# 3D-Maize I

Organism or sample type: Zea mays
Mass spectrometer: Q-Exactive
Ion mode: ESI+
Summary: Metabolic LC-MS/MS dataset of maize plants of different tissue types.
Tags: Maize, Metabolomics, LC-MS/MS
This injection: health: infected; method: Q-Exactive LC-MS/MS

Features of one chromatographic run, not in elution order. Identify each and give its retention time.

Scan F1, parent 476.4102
109.102 <100%> "C8H13+",
95.086 <86%> "C7H11+",
81.070 <78%> "C6H9+",
121.101 <69%> "C9H13+",
107.086 <65%> "C8H11+",
135.117 <62%> "C10H15+",
93.070 <48%> "C7H9+",
133.101 <46%> "C10H13+",
147.119 <44%>,
119.086 <42%> "C9H11+",
149.135 <39%>,
123.117 <36%> "C9H15+",
105.070 <32%> "C8H9+",
159.117 <32%> "C12H15+",
145.101 <31%> "C11H13+",
161.133 <29%> "C12H17+",
201.164 <28%> "C15H21+",
175.148 <25%> "C13H19+",
189.164 <23%> "C14H21+",
187.148 <20%> "C14H19+",
173.133 <20%> "C13H17+",
125.096 <19%> "C8H13O+"
Assignment: Ion C30H54NO3+, likely [M+NH4]+ of C30H50O3; structure open. Eluted at 6.0 min.

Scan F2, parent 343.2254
145.101 <100%> "C11H13+",
163.112 <74%> "C11H15O+",
151.075 <67%> "C9H11O2+",
95.086 <54%> "C7H11+",
93.070 <53%> "C7H9+",
107.086 <51%> "C8H11+",
105.070 <44%> "C8H9+",
95.051 <42%>,
165.093 <32%>,
135.081 <32%> "C9H11O+",
221.157 <31%>,
119.086 <28%> "C9H11+",
81.071 <27%>,
135.119 <26%>,
121.101 <25%> "C9H13+",
123.081 <22%> "C8H11O+",
117.072 <20%>,
133.101 <20%> "C10H13+",
109.065 <19%> "C7H9O+",
97.066 <19%>,
121.065 <16%> "C8H9O+",
147.080 <15%> "C10H11O+"
Assignment: The ion is C22H31O3+. Eluted at 5.1 min.

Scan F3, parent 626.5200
89.060 <100%>,
133.086 <71%>,
87.045 <51%> "C4H7O2+",
626.521 <32%> "C33H72NO9+ (precursor)",
177.112 <27%>,
85.102 <18%> "C6H13+",
581.463 <15%> "C31H65O9+ (loss of C2H7N)",
117.091 <10%> "C6H13O2+",
308.149 <10%>,
97.102 <9%> "C7H13+",
371.228 <9%> "C16H35O9+",
283.263 <8%> "C18H35O2+",
299.295 <8%> "C19H39O2+",
81.071 <7%> "C6H9+",
95.086 <7%> "C7H11+",
83.086 <7%> "C6H11+",
582.465 <7%>,
219.174 <6%> "C15H23O+",
107.086 <6%> "C8H11+",
221.137 <6%>,
447.349 <5%>,
109.102 <5%> "C8H13+"
Assignment: Ion C33H72NO9+, likely [M+NH4]+ of C33H68O9; structure open. Eluted at 5.9 min.
Possible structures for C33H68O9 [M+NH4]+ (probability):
- CCCCCCCCCCCCCCCCCOCCOCCOCCOCCOCCOCCOCCOCCO 44%
- CCCCCCCCCCCCCCCOCCOCCOCCOCCOCCOCCOCCOCCOCC 3%
- other 53%

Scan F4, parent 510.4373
89.060 <100%>,
133.086 <56%>,
283.175 <21%> "C12H27O7+",
177.112 <18%>,
85.102 <15%> "C6H13+",
493.410 <14%> "C27H57O7+ (loss of NH3)",
97.102 <7%> "C7H13+",
494.412 <6%>,
90.064 <6%>,
81.070 <5%> "C6H9+",
95.086 <5%> "C7H11+",
299.294 <5%>,
83.086 <5%> "C6H11+",
111.117 <4%> "C8H15+",
107.086 <4%>,
109.103 <4%>,
134.091 <4%>,
447.347 <4%>,
87.045 <3%>,
284.179 <3%>,
195.125 <3%>,
117.091 <3%>
Assignment: Ion C27H60NO7+, likely [M+NH4]+ of C27H56O7; structure open. Likely class: Organooxygen compounds. Eluted at 5.9 min.
Possible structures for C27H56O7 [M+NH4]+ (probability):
- CCCCCCCCCCCCCCCOCCOCCOCCOCCOCCOCCO 50%
- other 50%

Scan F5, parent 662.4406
521.420 <100%> "C32H57O5+",
522.424 <46%>,
81.070 <29%> "C6H9+",
241.180 <28%> "C14H25O3+",
95.086 <28%> "C7H11+",
149.132 <26%> "C11H17+",
83.086 <19%> "C6H11+",
181.122 <18%> "C11H17O2+",
93.070 <18%> "C7H9+",
121.101 <17%> "C9H13+",
107.086 <17%> "C8H11+",
109.102 <16%> "C8H13+",
167.143 <14%> "C11H19O+",
97.065 <9%> "C6H9O+",
97.102 <9%> "C7H13+",
163.114 <9%>,
133.101 <8%> "C10H13+",
123.118 <8%>,
79.055 <8%> "C6H7+",
119.086 <8%> "C9H11+",
111.081 <8%> "C7H11O+",
523.419 <7%>
Assignment: The ion is C34H65NO9P+. Eluted at 5.5 min.

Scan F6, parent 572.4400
89.060 <100%> "C4H9O2+",
133.086 <54%> "C6H13O3+",
85.102 <27%> "C6H13+",
177.112 <17%> "C8H17O4+",
95.086 <15%> "C7H11+",
81.070 <13%> "C6H9+",
93.070 <12%> "C7H9+",
109.102 <10%> "C8H13+",
83.086 <10%> "C6H11+",
107.086 <8%> "C8H11+",
79.055 <8%> "C6H7+",
229.216 <8%> "C14H29O2+",
117.091 <7%> "C6H13O2+",
97.102 <7%> "C7H13+",
121.101 <6%> "C9H13+",
87.045 <6%> "C4H7O2+",
555.411 <6%> "C28H59O10+ (loss of NH3)",
90.064 <5%>,
135.117 <5%> "C10H15+",
119.086 <4%> "C9H11+",
273.242 <4%> "C16H33O3+",
91.055 <4%> "C7H7+"
Assignment: Ion C28H62NO10+, likely [M+NH4]+ of C28H58O10; structure open. Likely class: Organooxygen compounds. Eluted at 5.2 min.
Possible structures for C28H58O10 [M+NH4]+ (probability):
- CCCCCCCCCCOCCOCCOCCOCCOCCOCCOCCOCCOCCO 46%
- CC(C)CCCCCCCOCCOCCOCCOCCOCCOCCOCCOCCOCCO 5%
- other 49%

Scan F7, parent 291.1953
151.075 <100%> "C9H11O2+",
207.138 <75%> "C13H19O2+ (loss of C5H8O)",
111.081 <57%> "C7H11O+",
291.195 <49%> "C18H27O3+ (precursor)",
189.127 <29%> "C13H17O+",
172.097 <22%>,
87.045 <22%> "C4H7O2+",
186.113 <18%>,
197.117 <16%> "C11H17O3+ (loss of C7H10)",
123.081 <12%> "C8H11O+",
208.141 <12%>,
113.060 <12%> "C6H9O2+",
152.079 <11%>,
101.060 <10%> "C5H9O2+",
133.065 <8%> "C9H9O+",
95.086 <8%> "C7H11+",
93.070 <7%> "C7H9+",
190.131 <7%>,
179.109 <6%>,
163.112 <5%> "C11H15O+",
273.189 <5%>,
161.098 <5%>
Assignment: The ion is C18H27O3+. This ion alone may not settle the call. Eluted at 4.2 min.

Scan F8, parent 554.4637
89.060 <100%>,
133.086 <63%>,
85.102 <19%> "C6H13+",
177.112 <19%>,
236.128 <17%>,
537.437 <11%> "C29H61O8+ (loss of NH3)",
327.201 <10%> "C14H31O8+",
97.102 <9%> "C7H13+",
121.103 <9%>,
95.086 <9%> "C7H11+",
81.070 <9%> "C6H9+",
93.070 <8%> "C7H9+",
83.087 <8%>,
181.122 <7%> "C11H17O2+",
107.086 <7%> "C8H11+",
119.086 <7%> "C9H11+",
109.102 <6%> "C8H13+",
254.139 <6%>,
105.071 <6%>,
117.091 <6%> "C6H13O2+",
340.322 <6%>,
134.089 <6%>
Assignment: Ion C29H64NO8+, likely [M+NH4]+ of C29H60O8; structure open. Eluted at 5.9 min.
Possible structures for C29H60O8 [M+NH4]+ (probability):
- CCCCCCCCCCCCCCCOCCOCCOCCOCCOCCOCCOCCO 48%
- other 52%

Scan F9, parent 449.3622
403.357 <100%> "C27H47O2+ (loss of CH2O2)",
155.070 <69%> "C8H11O3+",
431.351 <65%> "C28H47O3+ (loss of H2O)",
449.362 <56%> "C28H49O4+ (precursor)",
433.207 <55%>,
404.361 <48%>,
95.086 <36%> "C7H11+",
125.060 <36%> "C7H9O2+",
99.045 <35%> "C5H7O2+",
109.103 <27%>,
163.075 <24%> "C10H11O2+",
81.070 <24%> "C6H9+",
113.060 <24%> "C6H9O2+",
83.086 <23%> "C6H11+",
432.355 <22%>,
85.103 <19%>,
97.102 <19%> "C7H13+",
111.044 <18%> "C6H7O2+",
413.341 <17%> "C28H45O2+ (loss of 2 H2O)",
105.070 <14%> "C8H9+",
389.342 <14%> "C26H45O2+ (loss of C2H4O2)",
123.117 <12%> "C9H15+"
Assignment: The ion is C28H49O4+. Eluted at 6.1 min.

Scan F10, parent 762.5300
573.487 <100%> "C37H65O4+",
574.490 <48%>,
89.060 <42%>,
575.500 <30%>,
95.086 <29%> "C7H11+",
184.073 <24%> "C5H15NO4P+",
81.070 <22%> "C6H9+",
133.086 <20%>,
572.476 <19%>,
85.102 <16%> "C6H13+",
93.070 <16%> "C7H9+",
109.101 <16%> "C8H13+",
421.232 <14%>,
121.101 <14%> "C9H13+",
79.056 <12%>,
83.086 <12%> "C6H11+",
277.180 <11%> "C17H25O3+",
97.102 <11%> "C7H13+",
137.062 <11%>,
107.086 <9%> "C8H11+",
589.445 <8%>,
135.119 <8%>
Assignment: Formula only (level 4): ion C40H77NO10P+; adduct uncertain. Eluted at 5.3 min.

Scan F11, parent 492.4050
125.096 <100%> "C8H13O+",
107.086 <99%> "C8H11+",
89.060 <98%>,
143.107 <87%> "C8H15O2+",
133.088 <61%>,
81.071 <51%> "C6H9+",
95.086 <44%> "C7H11+",
109.102 <40%> "C8H13+",
449.384 <38%>,
97.102 <35%> "C7H13+",
93.070 <29%> "C7H9+",
121.101 <27%> "C9H13+",
239.149 <27%>,
83.086 <22%> "C6H11+",
135.117 <21%> "C10H15+",
147.117 <21%> "C11H15+",
85.065 <20%> "C5H9O+",
87.045 <20%> "C4H7O2+",
85.102 <19%> "C6H13+",
119.086 <19%> "C9H11+",
133.103 <19%>,
105.070 <19%> "C8H9+"
Assignment: Ion C30H54NO4+, likely [M+NH4]+ of C30H50O4; structure open. Eluted at 5.9 min.
Possible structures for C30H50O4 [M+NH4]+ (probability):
- eichlerianic acid, C=C(C)C1CCC2(C)C(CCC3C(C4(C)CCC(C(C)(C)O)O4)CCC32C)C1(C)CCC(=O)O 25%
- (3alphaOH,20S,24S)-3,19:20,24-Diepoxydammarane-3,25-diol, CC(C)(O)C1CCC(C)(C2CCC3(C)C2CCC2C45CCC(O)(OC4)C(C)(C)C5CCC23C)O1 4%
- other 71%

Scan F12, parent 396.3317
89.060 <100%> "C4H9O2+",
133.086 <58%> "C6H13O3+",
379.306 <35%> "C20H43O6+ (loss of NH3)",
85.102 <26%> "C6H13+",
239.149 <23%> "C10H23O6+",
177.112 <13%> "C8H17O4+",
380.309 <10%>,
229.216 <7%>,
95.086 <5%> "C7H11+",
90.064 <5%>,
99.044 <4%> "C5H7O2+",
95.050 <4%> "C6H7O+",
83.086 <4%> "C6H11+",
151.096 <4%>,
134.090 <4%>,
81.070 <3%>,
240.152 <3%>,
107.071 <3%>,
141.165 <3%>,
119.086 <3%>,
107.087 <3%>,
195.122 <3%>
Assignment: Ion C20H46NO6+, likely [M+NH4]+ of C20H42O6; structure open. Eluted at 5.3 min.
Possible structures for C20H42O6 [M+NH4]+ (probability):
- 2-[2-[2-[2-(2-decoxyethoxy)ethoxy]ethoxy]ethoxy]ethanol, CCCCCCCCCCOCCOCCOCCOCCOCCO 52%
- CCCCC(C)CCCCOCCOCCOCCOCCOCCO 6%
- CCCCCCC(C)CCOCCOCCOCCOCCOCCO 5%
- CC(C)CCCCCCCOCCOCCOCCOCCOCCO 4%
- CCCCCC(C)CCCOCCOCCOCCOCCOCCO 4%
- other 29%

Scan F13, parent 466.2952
337.274 <100%> "C21H37O3+",
338.277 <28%>,
169.026 <27%> "C4H10O5P+",
81.070 <19%> "C6H9+",
95.086 <18%> "C7H11+",
113.000 <15%> "CH6O4P+",
385.292 <14%>,
109.101 <10%> "C8H13+",
89.060 <9%> "C4H9O2+",
83.086 <8%> "C6H11+",
181.122 <7%> "C11H17O2+",
386.296 <7%>,
107.086 <7%> "C8H11+",
93.070 <7%> "C7H9+",
121.101 <7%> "C9H13+",
97.102 <6%> "C7H13+",
123.117 <5%> "C9H15+",
133.101 <5%> "C10H13+",
119.086 <5%> "C9H11+",
163.112 <4%> "C11H15O+",
105.070 <4%> "C8H9+",
263.237 <4%> "C18H31O+"
Assignment: Ion C22H45NO7P+, likely [M+NH4]+ of C22H41O7P; structure open. Eluted at 5.4 min.
Possible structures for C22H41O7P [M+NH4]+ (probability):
- CCCCCC=CCC=CCCCCCCCC(=O)OCC(O)COP(=O)(O)OC 52%
- CCCCCC=CCC=CCCCCCCCC(=O)OC(CO)COP(=O)(O)OC (in silico) 4%
- other 44%

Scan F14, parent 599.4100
119.086 <100%> "C9H11+",
121.101 <97%> "C9H13+",
107.086 <92%> "C8H11+",
145.101 <90%> "C11H13+",
133.103 <80%>,
157.101 <78%> "C12H13+",
105.070 <69%> "C8H9+",
93.070 <68%> "C7H9+",
221.157 <64%>,
95.086 <62%> "C7H11+",
89.060 <60%>,
159.117 <58%> "C12H15+",
171.117 <53%> "C13H15+",
109.102 <51%> "C8H13+",
81.070 <48%> "C6H9+",
131.086 <42%> "C10H11+",
167.107 <42%>,
173.133 <40%> "C13H17+",
135.117 <39%> "C10H15+",
209.133 <39%> "C16H17+",
181.122 <38%>,
233.153 <37%>
Assignment: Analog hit: Astaxanthin | CC(C=CC=C(C)C=CC1C(C)C(=O)C(=O)CC1(C)C)=CC=CC=C(C)C=CC=C(C)C=CC1C(C)C(=O)C(=O)CC1(C)C | [M+H]+ | delta +2.0157 | +H2. 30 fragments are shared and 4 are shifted. Likely C40H54O4, observed as [M+H]+. The link is tentative. Eluted at 5.6 min.

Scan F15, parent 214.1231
214.123 <100%> "C14H16NO+ (precursor)",
109.053 <10%> "C6H7NO+•",
108.045 <7%> "C6H6NO+",
120.082 <6%>,
121.089 <5%> "C8H11N+•",
95.086 <4%> "C7H11+",
109.102 <4%> "C8H13+",
81.071 <2%> "C6H9+",
83.087 <2%>,
169.160 <2%>,
97.103 <1%>,
111.045 <1%>,
121.103 <1%>,
107.087 <1%> "C8H11+",
88.077 <1%> "C4H10NO+",
84.961 <1%>,
93.071 <1%> "C7H9+",
85.066 <1%> "C5H9O+",
100.114 <1%>,
157.028 <1%>,
176.940 <1%>,
125.061 <1%>
Assignment: Ion C14H16NO+, likely [M+H]+ of C14H15NO; structure open. Likely class: Benzene and substituted derivatives. Eluted at 4.7 min.

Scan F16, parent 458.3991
109.101 <100%> "C8H13+",
95.086 <83%> "C7H11+",
81.070 <74%> "C6H9+",
107.086 <72%> "C8H11+",
121.101 <53%> "C9H13+",
135.117 <49%> "C10H15+",
93.070 <43%> "C7H9+",
119.086 <40%> "C9H11+",
147.117 <37%> "C11H15+",
123.117 <35%> "C9H15+",
149.134 <32%>,
133.101 <32%> "C10H13+",
105.071 <27%>,
159.117 <25%> "C12H15+",
161.132 <25%> "C12H17+",
137.096 <19%> "C9H13O+",
145.101 <18%> "C11H13+",
175.148 <18%> "C13H19+",
201.164 <18%> "C15H21+",
173.132 <17%> "C13H17+",
187.148 <14%> "C14H19+",
79.056 <14%>
Assignment: Ion C30H52NO2+, likely [M+NH4]+ of C30H48O2; structure open. Eluted at 6.2 min.

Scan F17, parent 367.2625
119.086 <100%> "C9H11+",
121.101 <82%> "C9H13+",
145.101 <81%> "C11H13+",
133.101 <78%> "C10H13+",
95.086 <75%> "C7H11+",
109.102 <74%> "C8H13+",
105.070 <72%> "C8H9+",
107.086 <69%> "C8H11+",
327.229 <66%>,
93.070 <62%> "C7H9+",
131.086 <61%> "C10H11+",
161.096 <60%> "C11H13O+",
157.101 <58%> "C12H13+",
81.070 <58%> "C6H9+",
159.117 <48%> "C12H15+",
173.133 <40%> "C13H17+",
147.117 <37%> "C11H15+",
135.117 <37%> "C10H15+",
143.086 <35%> "C11H11+",
91.055 <33%> "C7H7+",
123.117 <31%> "C9H15+",
327.079 <31%>
Assignment: The ion is C25H35O2+. Eluted at 5.5 min.
Possible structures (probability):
- CC(C=O)=CC=CC=C(C)C=CC=C(C)C=CC1C(C)=CC(O)CC1(C)C as [M+H]+ 19%
- CC(C=O)=CC=CC=C(C)C=CC=C(C)C=CC1(O)C(C)(C)CCCC1(C)O as [M+H-H2O]+ 8%
- other 73%

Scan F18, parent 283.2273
95.086 <100%> "C7H11+",
121.101 <85%> "C9H13+",
81.070 <79%> "C6H9+",
135.117 <71%> "C10H15+",
109.102 <57%> "C8H13+",
219.211 <53%> "C16H27+ (loss of CH2O2 + H2O)",
93.070 <49%> "C7H9+",
107.086 <48%> "C8H11+",
83.086 <45%> "C6H11+",
237.221 <42%> "C16H29O+ (loss of CH2O2)",
123.117 <40%> "C9H15+",
149.133 <37%> "C11H17+",
97.102 <36%> "C7H13+",
229.195 <25%> "C17H25+ (loss of 3 H2O)",
79.055 <24%> "C6H7+",
171.014 <24%>,
137.133 <23%> "C10H17+",
97.065 <23%> "C6H9O+",
85.102 <19%> "C6H13+",
163.148 <18%> "C12H19+",
247.205 <18%> "C17H27O+ (loss of 2 H2O)",
111.117 <17%> "C8H15+"
Assignment: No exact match. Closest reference: Brassylic acid, O=C(O)CCCCCCCCCCCC(=O)O ([M+H-H2O]+ 227.1642), shifted by +56.0626 (+C4H8). (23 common, 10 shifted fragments) That gives C17H31O3+. Most simply C4H8 more (longer chain), position undetermined. The formula is firmer than the structure. Eluted at 5.4 min.

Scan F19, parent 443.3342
443.334 <100%> "C23H48NaO6+ (precursor)",
89.060 <10%>,
151.097 <10%> "C6H15O4+",
347.316 <8%> "C20H43O4+ (loss of C3H5NaO2)",
133.086 <4%>,
115.087 <2%>,
95.087 <2%>,
85.102 <2%> "C6H13+",
109.102 <1%> "C8H13+",
348.319 <1%>,
81.070 <1%> "C6H9+",
97.102 <1%> "C7H13+",
107.071 <1%> "C4H11O3+",
107.086 <1%> "C8H11+",
310.311 <1%>,
121.101 <1%> "C9H13+",
93.070 <1%> "C7H9+",
135.117 <1%> "C10H15+",
123.118 <1%>,
83.087 <1%>,
133.103 <1%> "C10H13+",
152.102 <1%>
Assignment: Ion C23H48NaO6+, likely [M+Na]+ of C23H48O6; structure open. Likely class: Organooxygen compounds. This ion alone may not settle the call. Eluted at 5.7 min.

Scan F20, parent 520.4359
107.086 <100%> "C8H11+",
125.096 <88%> "C8H13O+",
143.107 <87%> "C8H15O2+",
309.278 <84%> "C20H37O2+",
109.102 <68%> "C8H13+",
81.071 <68%> "C6H9+",
95.086 <64%> "C7H11+",
201.112 <55%> "C10H17O4+",
121.101 <45%> "C9H13+",
135.117 <43%> "C10H15+",
93.071 <40%> "C7H9+",
157.088 <36%> "C11H11N+•",
97.102 <34%> "C7H13+",
147.119 <33%>,
159.117 <31%> "C12H15+",
105.070 <30%> "C8H9+",
133.101 <28%> "C10H13+",
283.263 <27%> "C18H35O2+",
149.133 <27%> "C11H17+",
119.086 <27%> "C9H11+",
89.061 <26%>,
289.165 <26%>
Assignment: The ion is C32H58NO4+. Eluted at 5.9 min.

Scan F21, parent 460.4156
109.102 <100%> "C8H13+",
81.070 <81%> "C6H9+",
95.086 <76%> "C7H11+",
107.086 <58%> "C8H11+",
119.086 <40%> "C9H11+",
121.101 <40%> "C9H13+",
135.117 <37%> "C10H15+",
93.070 <35%> "C7H9+",
149.135 <32%>,
123.117 <31%> "C9H15+",
133.101 <24%> "C10H13+",
147.117 <23%> "C11H15+",
105.070 <21%> "C8H9+",
175.148 <21%> "C13H19+",
159.117 <19%> "C12H15+",
137.133 <19%> "C10H17+",
110.105 <15%>,
161.133 <15%> "C12H17+",
83.086 <15%> "C6H11+",
311.300 <13%>,
79.056 <13%>,
145.103 <12%>
Assignment: Ion C30H54NO2+, likely [M+NH4]+ of C30H50O2; structure open. Eluted at 6.2 min.
Possible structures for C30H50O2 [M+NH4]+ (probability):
- diepoxysqualene, CC(=CCCC=C(C)CCC=C(C)CCC1OC1(C)C)CCC=C(C)CCC1OC1(C)C 20%
- CC(=CCCC=C(C)CCC1OC1(C)C)CCC=C(C)CCC=C(C)CCC1OC1(C)C 3%
- other 77%
